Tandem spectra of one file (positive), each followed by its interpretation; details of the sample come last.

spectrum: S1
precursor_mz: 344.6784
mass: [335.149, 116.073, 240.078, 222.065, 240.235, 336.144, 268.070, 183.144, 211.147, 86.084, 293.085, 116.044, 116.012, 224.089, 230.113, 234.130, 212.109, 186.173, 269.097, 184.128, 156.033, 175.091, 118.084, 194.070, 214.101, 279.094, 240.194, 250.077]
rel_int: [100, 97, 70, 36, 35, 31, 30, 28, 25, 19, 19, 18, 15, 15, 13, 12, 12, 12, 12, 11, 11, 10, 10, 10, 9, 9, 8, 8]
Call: Not annotated. Eluted at 279 s.

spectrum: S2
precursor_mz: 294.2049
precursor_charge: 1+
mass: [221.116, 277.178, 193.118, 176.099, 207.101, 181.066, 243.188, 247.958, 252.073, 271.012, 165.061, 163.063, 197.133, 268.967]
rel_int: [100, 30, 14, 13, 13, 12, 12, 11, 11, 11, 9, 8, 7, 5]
ann: ["C13H17O3+ loss of C4H11N", "C17H25O3+ loss of NH3", null, null, "C12H15O3+ loss of C5H13N", null, null, null, null, null, null, null, "C15H17+ loss of C2H11NO3", null]
Call: Composition C17H28NO3+; not identified further. (p = 0.95). Eluted at 345 s.

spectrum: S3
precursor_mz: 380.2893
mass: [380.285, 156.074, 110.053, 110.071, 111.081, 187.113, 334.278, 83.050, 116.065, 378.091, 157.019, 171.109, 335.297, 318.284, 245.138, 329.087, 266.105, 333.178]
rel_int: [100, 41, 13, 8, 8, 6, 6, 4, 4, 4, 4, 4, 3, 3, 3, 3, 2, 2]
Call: Unknown. Eluted at 315 s.

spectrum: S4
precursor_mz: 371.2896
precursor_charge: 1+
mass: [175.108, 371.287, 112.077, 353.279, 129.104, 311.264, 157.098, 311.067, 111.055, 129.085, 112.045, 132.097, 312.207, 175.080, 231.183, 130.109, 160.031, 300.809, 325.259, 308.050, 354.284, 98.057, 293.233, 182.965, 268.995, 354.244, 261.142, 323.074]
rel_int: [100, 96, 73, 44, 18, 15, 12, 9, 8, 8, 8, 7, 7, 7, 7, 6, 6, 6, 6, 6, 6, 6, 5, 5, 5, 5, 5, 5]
ann: ["C7H15N2O3+", "C20H39N2O4+ (precursor)", "C6H10NO+", "C20H37N2O3+ loss of H2O", "C6H13N2O+", null, "C7H13N2O2+", null, "C5H7N2O+", null, null, null, null, null, null, null, null, null, null, null, null, null, null, null, null, null, null, null]
Call: Likely formula C20H38N2O4 ([M+H]+, ion C20H39N2O4+). Likely class: Carboxylic acids and derivatives. (p = 0.93). Eluted at 321 s.
Ranked candidates for C20H38N2O4 [M+H]+: CCCCCCCCCCCCC(=O)NC(CCCNC(C)=O)C(=O)O (in silico) (0.15); CCCCCCCCCCCCC(=O)NCCCC(NC(C)=O)C(=O)O (in silico) (0.07); not listed (0.78)

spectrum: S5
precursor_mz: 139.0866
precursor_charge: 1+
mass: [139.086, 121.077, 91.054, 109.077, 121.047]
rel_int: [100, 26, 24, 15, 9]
ann: ["C7H11N2O+ (precursor)", "C7H9N2+ loss of H2O", null, "C6H9N2+ loss of CH2O", null]
Call: Likely formula C7H10N2O ([M+H]+, ion C7H11N2O+). (p = 0.90). Eluted at 320 s.
Ranked candidates for C7H10N2O [M+H]+: (5-cyclopropyl-1H-imidazol-2-yl)methanol, OCc1ncc(C2CC2)[nH]1 (0.27); 4-hydroxyheptanedinitrile, N#CCCC(O)CCC#N (0.12); 3-(2-methyl-1H-imidazol-5-yl)prop-2-en-1-ol, Cc1ncc(C=CCO)[nH]1 (0.10); 2-(5-methylpyrimidin-2-yl)ethanol, Cc1cnc(CCO)nc1 (0.05); not listed (0.46)

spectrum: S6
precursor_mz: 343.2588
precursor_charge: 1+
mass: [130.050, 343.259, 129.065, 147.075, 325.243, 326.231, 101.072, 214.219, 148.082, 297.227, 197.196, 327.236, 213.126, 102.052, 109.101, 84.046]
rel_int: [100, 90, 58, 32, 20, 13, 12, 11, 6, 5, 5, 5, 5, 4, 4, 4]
ann: ["C5H8NO3+", "C18H35N2O4+ (precursor)", "C5H9N2O2+", "C5H11N2O3+", null, "C18H32NO4+ loss of NH3", "C4H9N2O+", null, null, null, null, null, null, null, "C8H13+", "C4H6NO+"]
Call: Likely formula C18H34N2O4 ([M+H]+, ion C18H35N2O4+). Likely class: Carboxylic acids and derivatives. (p = 0.96). Eluted at 312 s.

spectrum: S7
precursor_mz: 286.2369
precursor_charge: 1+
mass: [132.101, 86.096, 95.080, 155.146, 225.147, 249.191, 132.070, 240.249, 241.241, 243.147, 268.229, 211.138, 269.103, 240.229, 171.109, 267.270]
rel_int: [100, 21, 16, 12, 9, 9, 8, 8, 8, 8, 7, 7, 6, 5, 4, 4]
ann: ["C6H14NO2+", "C5H12N+", null, null, null, null, null, null, null, null, "C16H30NO2+ loss of H2O", null, null, null, null, null]
Call: Likely formula C16H31NO3 ([M+H]+, ion C16H32NO3+). Likely class: Carboxylic acids and derivatives. (p = 0.98). Eluted at 342 s.
Ranked candidates for C16H31NO3 [M+H]+: 2-(decanoylamino)hexanoic acid, CCCCCCCCCC(=O)NC(CCCC)C(=O)O (0.25); Leu-C10:0, CCCCCCCCCC(=O)NC(CC(C)C)C(=O)O (0.11); 2-(decanoylamino)-3-methylpentanoic acid, CCCCCCCCCC(=O)NC(C(=O)O)C(C)CC (in silico) (0.03); not listed (0.61)

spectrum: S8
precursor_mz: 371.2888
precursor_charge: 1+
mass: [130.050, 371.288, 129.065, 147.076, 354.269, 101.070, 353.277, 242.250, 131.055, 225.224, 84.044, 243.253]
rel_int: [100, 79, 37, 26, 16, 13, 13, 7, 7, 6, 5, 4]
ann: ["C5H8NO3+", "C20H39N2O4+ (precursor)", "C5H9N2O2+", "C5H11N2O3+", null, "C4H9N2O+", "C20H37N2O3+ loss of H2O", "C15H32NO+", null, null, "C4H6NO+", null]
Call: Likely formula C20H38N2O4 ([M+H]+, ion C20H39N2O4+). Likely class: Carboxylic acids and derivatives. (p = 0.95). Eluted at 349 s.
Ranked candidates for C20H38N2O4 [M+H]+: 5-amino-5-oxo-2-(pentadecanoylamino)pentanoic acid, CCCCCCCCCCCCCCC(=O)NC(CCC(N)=O)C(=O)O (in silico) (0.09); not listed (0.91)

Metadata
Organism or sample type: Staphylococcus epidermidis
Acquired on: maXis
Extract: methanol
Material: bacterial culture supernatant extract
Setting: healthy human skin isolate
Medium: Tryptic Soy Broth
Dataset: Staphylococcus healthy skin isolates
Repository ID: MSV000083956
